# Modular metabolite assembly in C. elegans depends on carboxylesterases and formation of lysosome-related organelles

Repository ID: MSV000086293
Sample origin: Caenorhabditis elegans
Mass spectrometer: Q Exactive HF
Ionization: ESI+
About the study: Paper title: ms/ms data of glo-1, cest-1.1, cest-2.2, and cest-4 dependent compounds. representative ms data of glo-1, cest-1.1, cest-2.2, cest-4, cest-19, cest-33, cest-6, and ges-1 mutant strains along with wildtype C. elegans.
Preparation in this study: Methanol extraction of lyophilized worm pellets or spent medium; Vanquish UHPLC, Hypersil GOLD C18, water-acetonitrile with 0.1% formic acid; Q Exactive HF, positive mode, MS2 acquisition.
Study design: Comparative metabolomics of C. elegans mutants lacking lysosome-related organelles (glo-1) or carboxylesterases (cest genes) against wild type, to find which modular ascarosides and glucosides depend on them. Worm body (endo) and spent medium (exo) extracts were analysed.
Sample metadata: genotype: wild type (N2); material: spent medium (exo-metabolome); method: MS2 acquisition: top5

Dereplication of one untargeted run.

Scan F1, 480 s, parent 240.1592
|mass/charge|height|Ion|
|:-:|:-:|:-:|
|123.1169|100|C9H15+ (C4H7NO3 lost)|
|147.1168|87|C11H15+ (C2H7NO3 lost)|
|76.0399|86|C2H6NO2+ (C11H16O lost)|
|81.0704|75|C6H9+ (C7H13NO3 lost)|
|165.1274|56|C11H17O+ (C2H5NO2 lost)|
|240.1595|46|C13H22NO3+ precursor|
|95.0859|32|C7H11+ (C6H11NO3 lost)|
|137.1325|27|C10H17+ (C3H5NO3 lost)|
|121.1012|27|C9H13+ (C4H9NO3 lost)|
|105.0702|26|C8H9+ (C5H13NO3 lost)|
|194.1540|19|C12H20NO+ (CH2O2 lost)|
|107.0858|18|C8H11+ (C5H11NO3 lost)|
|67.0549|14|C5H7+ (C8H15NO3 lost)|
|119.0857|11|C9H11+ (C4H11NO3 lost)|
|123.0918|10||
|93.0702|8|C7H9+ (C6H13NO3 lost)|
|91.0546|8|C7H7+ (C6H15NO3 lost)|
|223.0865|6||
Call: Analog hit: 3-hydroxydecanoyl glycine | CCCCCCCC(O)CC(=O)NCC(=O)O | [M+H-H2O]+ | delta +12.0000 | +C. That gives C13H22NO3+. The link is tentative.

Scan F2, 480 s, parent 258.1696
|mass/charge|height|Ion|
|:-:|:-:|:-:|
|147.1168|100|C11H15+ (C2H9NO4 lost)|
|76.0399|77|C2H6NO2+ (C11H18O2 lost)|
|165.1274|66|C11H17O+ (C2H7NO3 lost)|
|123.1169|57|C9H15+ (C4H9NO4 lost)|
|81.0704|57|C6H9+ (C7H15NO4 lost)|
|105.0702|25|C8H9+ (C5H15NO4 lost)|
|240.1591|19||
|107.0858|19|C8H11+ (C5H13NO4 lost)|
|121.1013|19|C9H13+ (C4H11NO4 lost)|
|137.1326|18|C10H17+ (C3H7NO4 lost)|
|95.0859|18|C7H11+ (C6H13NO4 lost)|
|85.0652|11||
|67.0549|10|C5H7+ (C8H17NO4 lost)|
|194.1539|10|C12H20NO+ (CH2O2 + H2O lost)|
|119.0857|10|C9H11+ (C4H13NO4 lost)|
|179.1065|10||
|91.0546|10|C7H7+ (C6H17NO4 lost)|
|62.0608|8||
Call: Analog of 3-hydroxydecanoyl glycine (CCCCCCCC(O)CC(=O)NCC(=O)O); mass difference +12.0000, +C. That gives C13H23NO4 ([M+H]+). Treat the relationship as a lead only.

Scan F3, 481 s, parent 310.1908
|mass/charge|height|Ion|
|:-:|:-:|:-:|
|167.1179|100|C9H15N2O+ (C10H9N lost)|
|96.0812|37|C6H10N+|
|84.0812|26|C5H10N+|
|156.0811|24|C11H10N+ (C8H14N2O lost)|
|86.0969|19|C5H12N+|
|138.0913|12|C8H12NO+ (C11H12N2 lost)|
|150.0915|8|C9H12NO+ (C10H12N2 lost)|
|208.0757|7|C14H10NO+ (C5H14N2 lost)|
|155.1181|6|C8H15N2O+ (C11H9N lost)|
|70.0658|4|C4H8N+|
|292.2362|4||
|293.1645|4||
|161.0790|3||
|180.0817|3||
|193.0972|3||
|144.0450|3||
|72.0815|3||
|160.0761|3||
Call: Best ion formula, uncertain: C19H24N3O+. Confidence 0.51.

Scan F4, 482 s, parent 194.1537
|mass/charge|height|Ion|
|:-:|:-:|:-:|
|194.1537|100|C12H20NO+ precursor|
|124.0758|23|C7H10NO+ (C5H10 lost)|
|180.0118|15||
|81.0705|10|C6H9+ (C6H11NO lost)|
|98.0603|10|C5H8NO+ (C7H12 lost)|
|152.0165|10||
|112.0760|9|C6H10NO+ (C6H10 lost)|
|55.0550|8|C4H7+ (C8H13NO lost)|
|95.0857|8|C7H11+ (C5H9NO lost)|
|86.0969|7|C5H12N+ (C7H8O lost)|
|138.0915|7|C8H12NO+ (C4H8 lost)|
|123.1172|6|C9H15+ (C3H5NO lost)|
|152.1069|6|C9H14NO+ (C3H6 lost)|
|69.0706|6|C5H9+ (C7H11NO lost)|
|135.1168|6|C10H15+ (C2H5NO lost)|
|107.0857|6|C8H11+ (C4H9NO lost)|
|166.1228|4|C10H16NO+ (C2H4 lost)|
|93.0701|4|C7H9+ (C5H11NO lost)|
Call: The ion is C12H20NO+. Confidence 0.99.

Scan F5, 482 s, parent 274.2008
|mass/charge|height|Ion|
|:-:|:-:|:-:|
|62.0607|100|C2H8NO+|
|238.1799|46|C14H24NO2+ (2 H2O lost)|
|256.1910|26|C14H26NO3+ (H2O lost)|
|57.0342|11|C3H5O+|
|121.1014|9|C9H13+ (C5H15NO4 lost)|
|177.1280|6|C12H17O+ (C2H11NO3 lost)|
|149.1327|6|C11H17+ (C3H11NO4 lost)|
|71.0500|5|C4H7O+|
|239.1655|5|C14H23O3+ (H2O + NH3 lost)|
|95.0863|5|C7H11+ (C7H17NO4 lost)|
|84.0815|4|C5H10N+ (C9H18O4 lost)|
|119.0862|4|C9H11+ (C5H17NO4 lost)|
|144.0452|4||
|86.0970|4||
|229.0616|3||
|159.1171|3||
|157.0770|3||
|203.0820|3||
Call: Likely formula C14H27NO4 ([M+H]+, ion C14H28NO4+). Confidence 0.85.

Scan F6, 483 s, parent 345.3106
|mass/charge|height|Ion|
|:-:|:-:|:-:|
|345.3110|100|C19H41N2O3+ precursor|
|158.1539|92|C9H20NO+ (C10H21NO2 lost)|
|170.1539|33|C10H20NO+ (C9H21NO2 lost)|
|127.1119|18|C8H15O+|
|140.1432|15|C9H18N+|
|109.1015|10|C8H13+|
|128.1433|7|C8H18N+|
|327.0978|6||
|327.3012|6|C19H39N2O2+ (H2O lost)|
|69.0704|6|C5H9+|
|309.0869|3||
|86.0968|3||
|327.1699|3||
|72.0450|2||
|112.1125|2||
|146.1536|2||
|200.1650|2||
|199.1806|2||
Call: Best ion formula, uncertain: C19H41N2O3+. Confidence 0.53.

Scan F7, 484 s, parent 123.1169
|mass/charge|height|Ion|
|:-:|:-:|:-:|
|81.0704|100|C6H9+ (C3H6 lost)|
|123.1170|52|C9H15+ precursor|
|67.0549|14|C5H7+ (C4H8 lost)|
|95.0860|13|C7H11+ (C2H4 lost)|
|79.0548|9|C6H7+ (C3H8 lost)|
|95.0496|7||
|57.0707|5|C4H9+ (C5H6 lost)|
|72.9376|4||
|82.0144|3||
|55.0549|3||
|100.0246|2||
|69.0704|2||
|90.9479|2||
|99.9481|2||
|80.0500|1||
|53.0393|1||
|121.1017|1||
|93.0701|1||
Call: The ion is C9H15+. Confidence 1.00.

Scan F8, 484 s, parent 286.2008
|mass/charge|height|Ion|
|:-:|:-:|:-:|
|62.0608|100|C2H8NO+|
|250.1794|64||
|147.1170|43|C11H15+ (C4H13NO4 lost)|
|268.1910|43|C15H26NO3+ (H2O lost)|
|286.2003|20|C15H28NO4+ precursor|
|81.0704|16|C6H9+|
|189.1278|16|C13H17O+ (C2H11NO3 lost)|
|149.0961|13|C10H13O+ (C5H15NO3 lost)|
|121.1011|13|C9H13+ (C6H15NO4 lost)|
|165.1273|13|C11H17O+ (C4H11NO3 lost)|
|86.0970|11|C5H12N+|
|161.1326|11|C12H17+ (C3H11NO4 lost)|
|107.0860|10|C8H11+ (C7H17NO4 lost)|
|132.0656|9|C5H10NO3+ (C10H18O lost)|
|131.0851|8|C10H11+ (C5H17NO4 lost)|
|105.0703|8|C8H9+ (C7H19NO4 lost)|
|92.0370|8||
|70.0659|8|C4H8N+|
Call: The ion is C15H28NO4+. Confidence 0.99.

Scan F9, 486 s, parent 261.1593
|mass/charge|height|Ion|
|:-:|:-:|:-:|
|244.1331|100|C15H18NO2+ (NH3 lost)|
|188.0706|87|C11H10NO2+ (C4H11N lost)|
|261.1596|63|C15H21N2O2+ precursor|
|84.0813|26|C5H10N+ (C10H11NO2 lost)|
|243.1490|13||
|86.0970|10|C5H12N+ (C10H9NO2 lost)|
|103.0543|6||
|131.0493|6||
|176.0701|5||
|226.1227|5||
|69.0706|3|C5H9+ (C10H12N2O2 lost)|
|133.0648|2||
|70.0658|2||
|160.0755|2||
|243.0309|2||
|208.1126|1||
|120.0809|1||
|187.0048|1||
Call: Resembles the [M+H]+ spectrum of C3 1 N-Acyl Cadaverine (C=CC(=O)NCCCCCN, m/z 157.1335); the precursor differs by +C7H4O. Formula C15H20N2O2, [M+H]+. The formula is firmer than the structure.

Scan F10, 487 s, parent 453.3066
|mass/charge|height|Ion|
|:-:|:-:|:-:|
|215.1390|100|C10H19N2O3+|
|211.1805|74|C12H23N2O+|
|340.2231|61|C17H30N3O4+ (C6H11NO lost)|
|239.1754|56|C13H23N2O2+|
|70.0657|54|C4H8N+|
|195.1492|37|C11H19N2O+|
|154.1588|32|C10H20N+|
|223.1443|21|C12H19N2O2+|
|98.0971|8|C6H12N+|
|169.1340|6|C9H17N2O+|
|155.1184|6|C8H15N2O+|
|86.0972|6|C5H12N+|
|241.1562|5|C12H21N2O3+|
|239.1987|4||
|71.0864|3||
|213.1230|3||
|100.1125|3||
|127.0871|3||
Call: Likely formula C23H40N4O5 ([M+H]+, ion C23H41N4O5+). Confidence 0.93.

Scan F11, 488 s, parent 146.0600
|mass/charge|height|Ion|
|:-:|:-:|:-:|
|146.0601|100|C9H8NO+ precursor|
|118.0654|38|C8H8N+ (CO lost)|
|90.0342|12|C6H4N+ (C3H4O lost)|
|86.0968|8||
|128.0497|6|C9H6N+ (H2O lost)|
|72.0814|4||
|91.0546|2|C7H7+ (C2HNO lost)|
|128.9505|2||
|81.0342|2|C5H5O+ (C4H3N lost)|
|123.0234|2||
|56.9655|2||
|55.9349|2||
|117.0582|2||
Call: The ion is C9H8NO+. Possibly formed in the source. Confidence 0.93.

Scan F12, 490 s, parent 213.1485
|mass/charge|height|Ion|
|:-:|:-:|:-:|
|95.0859|100|C7H11+ (C5H10O3 lost)|
|153.1274|25|C10H17O+ (C2H4O2 lost)|
|213.1483|16|C12H21O3+ precursor|
|135.1168|12|C10H15+ (C2H6O3 lost)|
|70.0658|8||
|93.0703|7|C7H9+ (C5H12O3 lost)|
|149.1325|7|C11H17+ (CH2O2 + H2O lost)|
|69.0705|7|C5H9+ (C7H12O3 lost)|
|71.0498|5|C4H7O+ (C8H14O2 lost)|
|67.0549|5|C5H7+ (C7H14O3 lost)|
|107.0858|4|C8H11+ (C4H10O3 lost)|
|81.0704|3||
|111.0442|3||
|109.1014|3||
|177.1274|3||
|116.0706|2||
|129.0546|2||
|79.0547|2||
Call: The ion is C12H21O3+. Confidence 1.00.

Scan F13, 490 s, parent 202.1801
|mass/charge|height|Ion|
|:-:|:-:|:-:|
|202.1801|100|C11H24NO2+ precursor|
|142.1590|49|C9H20N+ (C2H4O2 lost)|
|90.0554|34|C3H8NO2+ (C8H16 lost)|
|71.0861|30|C5H11+ (C6H13NO2 lost)|
|57.0706|28|C4H9+ (C7H15NO2 lost)|
|72.0450|5|C3H6NO+ (C8H18O lost)|
Call: Likely formula C11H23NO2 ([M+H]+, ion C11H24NO2+). Likely class: Carboxylic acids and derivatives. Confidence 0.99.

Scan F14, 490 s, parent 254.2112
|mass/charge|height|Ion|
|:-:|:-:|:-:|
|236.2008|100|C15H26NO+ (H2O lost)|
|254.2114|92|C15H28NO2+ precursor|
|98.0604|28|C5H8NO+ (C10H20O lost)|
|90.0554|24|C3H8NO2+ (C12H20 lost)|
|81.0704|10|C6H9+ (C9H19NO2 lost)|
|95.0859|9|C7H11+ (C8H17NO2 lost)|
|62.0603|8|C2H8NO+ (C13H20O lost)|
|147.1169|8||
|123.1171|7|C9H15+ (C6H13NO2 lost)|
|194.1535|6||
|236.1671|6||
|180.1384|5|C11H18NO+ (C4H10O lost)|
|109.1015|4|C8H13+ (C7H15NO2 lost)|
|165.1275|4||
|67.0544|3||
|152.1066|3||
|107.0852|3||
|105.0697|3||
Call: The ion is C15H28NO2+. Confidence 0.94.

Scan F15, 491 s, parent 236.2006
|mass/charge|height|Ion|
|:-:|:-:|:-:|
|236.2005|100|C15H26NO+ precursor|
|98.0605|18|C5H8NO+ (C10H18 lost)|
|86.0970|10|C5H12N+ (C10H14O lost)|
|72.0814|9|C4H10N+ (C11H16O lost)|
|95.0861|6|C7H11+ (C8H15NO lost)|
|84.0811|6|C5H10N+ (C10H16O lost)|
|100.0765|6|C5H10NO+ (C10H16 lost)|
|185.0721|6||
|234.1740|5||
|163.0509|5||
|109.1016|5|C8H13+ (C7H13NO lost)|
|58.9477|5||
Call: Best ion formula, uncertain: C15H26NO+. Confidence 0.87.

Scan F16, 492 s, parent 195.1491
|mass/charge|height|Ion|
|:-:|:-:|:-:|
|195.1495|100|C11H19N2O+ precursor|
|136.1121|49|C9H14N+ (C2H5NO lost)|
|114.0916|45|C6H12NO+ (C5H7N lost)|
|153.1386|26|C9H17N2+ (C2H2O lost)|
|72.0815|15|C4H10N+ (C7H9NO lost)|
|82.0657|7|C5H8N+ (C6H11NO lost)|
|135.1168|6|C10H15+ (CH4N2O lost)|
|86.0969|6|C5H12N+ (C6H7NO lost)|
|177.1271|5||
|178.1234|4|C11H16NO+ (NH3 lost)|
|69.0705|3|C5H9+ (C6H10N2O lost)|
|163.0866|3||
|143.8542|3||
|109.0772|3|C6H9N2+ (C5H10O lost)|
|81.0496|2||
|85.1024|2||
|55.9164|2||
Call: The ion is C11H19N2O+. Confidence 0.99.

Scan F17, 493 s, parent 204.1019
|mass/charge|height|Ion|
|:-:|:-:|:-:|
|204.1019|100|C12H14NO2+ precursor|
|144.0808|26|C10H10N+ (C2H4O2 lost)|
|172.0756|23|C11H10NO+ (CH4O lost)|
|176.1078|1|C11H14NO+ (CO lost)|
|186.0915|1|C12H12NO+ (H2O lost)|
|103.0545|1||
|129.0695|1||
|145.0652|1||
|174.0911|1||
|84.0814|1||
|138.0551|1||
|139.9440|1||
Call: The ion is C12H14NO2+. Confidence 1.00.

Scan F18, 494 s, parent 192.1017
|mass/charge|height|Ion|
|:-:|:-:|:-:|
|146.0965|100|C10H12N+ (CH2O2 lost)|
|120.0811|27|C8H10N+ (C3H4O2 lost)|
|192.1012|16|C11H14NO2+ precursor|
|153.1429|6||
|140.0708|5|C7H10NO2+ (C4H4 lost)|
|131.0493|5|C9H7O+ (C2H7NO lost)|
|105.0703|5|C8H9+ (C3H5NO2 lost)|
|86.0969|4||
|107.0492|3||
|164.1073|3||
|129.0708|3||
|103.0546|2||
|91.0553|2||
|174.0578|2||
|127.1286|2||
Call: The ion is C11H14NO2+. Confidence 1.00.

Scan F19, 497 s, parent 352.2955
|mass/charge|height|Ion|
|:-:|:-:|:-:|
|352.2957|100|C20H38N3O2+ precursor|
|267.2065|29|C15H27N2O2+ (C5H11N lost)|
|86.0969|18|C5H12N+|
|249.1958|9||
|334.2840|5||
|334.2122|1||
|207.1861|1|C13H23N2+ (C7H15NO2 lost)|
|281.2222|1||
|75.0267|1||
|69.0706|1||
|193.0970|1||
|62.0605|1||
|72.0817|1||
|187.1406|1||
|101.9513|1||
|84.0817|1||
|97.8810|1||
Call: The ion is C20H38N3O2+. Confidence 0.95.

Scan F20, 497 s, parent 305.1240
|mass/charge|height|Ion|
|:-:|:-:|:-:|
|259.1189|100|C13H15N4O2+ (CH2O2 lost)|
|241.1081|18||
|206.0557|16|C9H8N3O3+ (C5H9NO lost)|
|178.0615|6|C8H8N3O2+ (C6H9NO2 lost)|
|112.1128|5||
|305.1244|4|C14H17N4O4+ precursor|
|192.1027|4|C11H14NO2+ (C3H3N3O2 lost)|
|86.0971|4|C5H12N+|
|130.0660|4||
|132.0658|3||
|146.0972|3||
|118.0660|2||
|98.8602|1||
Call: Likely formula C14H16N4O4 ([M+H]+, ion C14H17N4O4+). Likely class: Carboxylic acids and derivatives. Confidence 0.98.
Candidates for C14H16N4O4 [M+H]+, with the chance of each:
  0.10 Cc1nc2ccc(C(=O)NC(C(=O)O)C(C)C)nc2c(=O)[nH]1 (in silico)
  0.90 not listed

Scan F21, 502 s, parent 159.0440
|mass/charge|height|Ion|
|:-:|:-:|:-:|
|131.0492|100|C9H7O+ (CO lost)|
|159.0440|63|C10H7O2+ precursor|
|103.0546|40|C8H7+ (C2O2 lost)|
|128.9510|9||
|55.9351|6||
|135.9453|5||
|117.9595|3||
|117.0699|3||
|131.0854|2||
|146.9615|2||
|107.9505|1||
|86.0971|1||
|90.9482|1||
Call: The ion is C10H7O2+. Confidence 1.00.
Candidates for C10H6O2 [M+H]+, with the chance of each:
  0.11 1,2-Naphthoquinone, O=C1C=Cc2ccccc2C1=O
  0.07 1,4-Naphthoquinone, O=C1C=CC(=O)c2ccccc21
  0.05 3-methylideneindene-1,2-dione, C=C1C(=O)C(=O)c2ccccc21
  0.77 not listed

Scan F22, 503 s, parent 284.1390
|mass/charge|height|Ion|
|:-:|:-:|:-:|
|266.1289|100|C16H16N3O+ (H2O lost)|
|284.1409|54|C16H18N3O2+ precursor|
|62.0608|23|C2H8NO+|
|121.0763|14|C7H9N2+ (C9H9NO2 lost)|
|149.0711|12|C8H9N2O+ (C8H9NO lost)|
|266.1748|10||
|137.0710|10|C7H9N2O+ (C9H9NO lost)|
|84.0813|9|C5H10N+|
|86.0969|8|C5H12N+ (C11H6N2O2 lost)|
|267.1542|5||
|235.1338|5||
|253.1205|5||
|213.0659|5|C12H9N2O2+ (C4H9N lost)|
|130.0655|5|C9H8N+ (C7H10N2O2 lost)|
|93.0700|4||
|117.0576|3||
|156.0808|3||
|214.8275|3||
Call: The ion is C16H18N3O2+. Confidence 0.96.

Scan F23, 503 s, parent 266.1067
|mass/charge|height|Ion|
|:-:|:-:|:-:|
|180.0338|100|C6H6N5S+ (C5H10O lost)|
|121.0510|53|C5H5N4+ (C6H11NOS lost)|
|69.0705|53|C5H9+ (C6H7N5OS lost)|
|198.0444|43|C6H8N5OS+ (C5H8 lost)|
|248.0963|33|C11H14N5S+ (H2O lost)|
|152.0567|22|C5H6N5O+ (C6H10S lost)|
|266.1067|21|C11H16N5OS+ precursor|
|210.0444|16|C7H8N5OS+ (C4H8 lost)|
|251.0834|12|C10H13N5OS+•|
|192.0338|11|C7H6N5S+ (C4H10O lost)|
|189.1135|8|C10H13N4+ (CH3NOS lost)|
|183.0208|6||
|151.0074|3||
|164.0564|3||
|234.0804|2||
|151.0488|2||
|135.0540|2||
|165.0227|2||
Call: Likely formula C11H15N5OS ([M+H]+, ion C11H16N5OS+). Likely class: Imidazopyrimidines. Confidence 0.95.
Candidates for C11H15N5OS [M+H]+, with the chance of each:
  0.21 CC(C)=CCNc1nc(S(C)=O)nc2nc[nH]c12 (in silico)
  0.79 not listed

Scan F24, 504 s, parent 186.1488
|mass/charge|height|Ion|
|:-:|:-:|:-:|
|154.1227|100|C9H16NO+ (CH4O lost)|
|186.1487|63|C10H20NO2+ precursor|
|109.1015|29|C8H13+ (C2H7NO2 lost)|
|56.0502|21|C3H6N+ (C7H14O2 lost)|
|95.0859|13|C7H11+ (C3H9NO2 lost)|
|69.0706|13|C5H9+ (C5H11NO2 lost)|
|137.0961|9|C9H13O+ (CH7NO lost)|
|140.1071|9|C8H14NO+ (C2H6O lost)|
|67.0549|7|C5H7+ (C5H13NO2 lost)|
|119.0858|7|C9H11+ (CH9NO2 lost)|
|111.0810|4|C7H11O+ (C3H9NO lost)|
|158.0965|4||
|111.1172|4|C8H15+ (C2H5NO2 lost)|
|97.1017|4||
|136.1121|3||
|70.0658|3||
|91.0546|3||
|86.0973|3||
Call: Likely formula C10H19NO2 ([M+H]+, ion C10H20NO2+). Confidence 0.91.
Candidates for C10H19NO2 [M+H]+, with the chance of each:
  0.50 methyl 2-[1-(aminomethyl)cyclohexyl]acetate, COC(=O)CC1(CN)CCCCC1
  0.50 not listed

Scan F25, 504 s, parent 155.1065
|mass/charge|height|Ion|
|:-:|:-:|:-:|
|109.1015|100|C8H13+ (CH2O2 lost)|
|155.1066|27|C9H15O2+ precursor|
|67.0549|26|C5H7+ (C4H8O2 lost)|
|95.0859|11|C7H11+ (C2H4O2 lost)|
|113.9639|10||
|137.0961|6|C9H13O+ (H2O lost)|
|72.9377|5||
|73.0290|3||
|81.0704|3||
|93.0703|2||
|90.9482|2||
|69.0706|2||
|87.0446|1||
|71.0498|1||
|119.0859|1||
|83.0861|1||
|131.9743|1||
|99.0446|1||
Call: Likely formula C9H14O2 ([M+H]+, ion C9H15O2+). Confidence 0.91.

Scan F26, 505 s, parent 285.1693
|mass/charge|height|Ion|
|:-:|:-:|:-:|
|109.1015|100|C8H13+ (C7H12O5 lost)|
|83.0497|43|C5H7O+|
|113.0599|38|C6H9O2+ (C9H16O3 lost)|
|95.0859|30|C7H11+ (C8H14O5 lost)|
|67.0549|22|C5H7+|
|137.0961|10|C9H13O+ (C6H12O4 lost)|
|95.0495|7|C6H7O+ (C9H18O4 lost)|
|85.0653|6|C5H9O+|
|93.0704|6|C7H9+ (C8H16O5 lost)|
|285.1689|6|C15H25O5+ precursor|
|112.9913|5||
|119.0859|5|C9H11+ (C6H14O5 lost)|
|81.0704|3||
|131.0017|3||
|69.0341|3||
|81.0341|3||
|113.0959|3||
|205.0384|2||
Call: The ion is C15H25O5+. Confidence 0.94.
Candidates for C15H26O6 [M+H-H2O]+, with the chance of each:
  0.11 ascr#3, CC(CCCCC=CC(=O)O)OC1OC(C)C(O)CC1O
  0.89 not listed

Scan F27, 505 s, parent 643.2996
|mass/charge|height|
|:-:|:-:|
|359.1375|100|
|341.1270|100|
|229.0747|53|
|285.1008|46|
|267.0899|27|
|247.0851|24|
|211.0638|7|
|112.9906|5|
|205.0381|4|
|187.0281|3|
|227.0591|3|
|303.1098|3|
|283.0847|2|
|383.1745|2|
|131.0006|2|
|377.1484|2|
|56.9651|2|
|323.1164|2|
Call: No annotation.

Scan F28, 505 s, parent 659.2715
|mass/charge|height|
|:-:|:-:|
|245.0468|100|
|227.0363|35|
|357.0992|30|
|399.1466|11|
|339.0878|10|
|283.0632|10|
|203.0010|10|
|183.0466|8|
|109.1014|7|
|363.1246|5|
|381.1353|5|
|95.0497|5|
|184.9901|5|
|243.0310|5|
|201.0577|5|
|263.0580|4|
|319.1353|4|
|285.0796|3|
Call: Not annotated.

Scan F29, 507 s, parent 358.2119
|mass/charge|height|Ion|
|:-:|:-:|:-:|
|358.2131|100|C20H28N3O3+ precursor|
|228.1019|84|C14H14NO2+ (C6H14N2O lost)|
|114.0916|63|C6H12NO+|
|200.0706|19|C12H10NO2+ (C8H18N2O lost)|
|299.1760|13|C18H23N2O2+ (C2H5NO lost)|
|175.1187|13||
|72.0816|11|C4H10N+|
|241.1554|10|C12H21N2O3+ (C8H7N lost)|
|182.0971|8|C13H12N+ (C7H16N2O3 lost)|
|195.1499|6|C11H19N2O+ (C9H9NO2 lost)|
|86.0970|5|C5H12N+|
|184.0758|5|C12H10NO+ (C8H18N2O2 lost)|
|201.0992|4||
|156.0819|3||
|70.0658|3||
|130.0655|3||
|301.2047|2||
|195.7702|2||
Call: Ion C20H28N3O3+; neutral C20H27N3O3, RDBE 9; structure open.
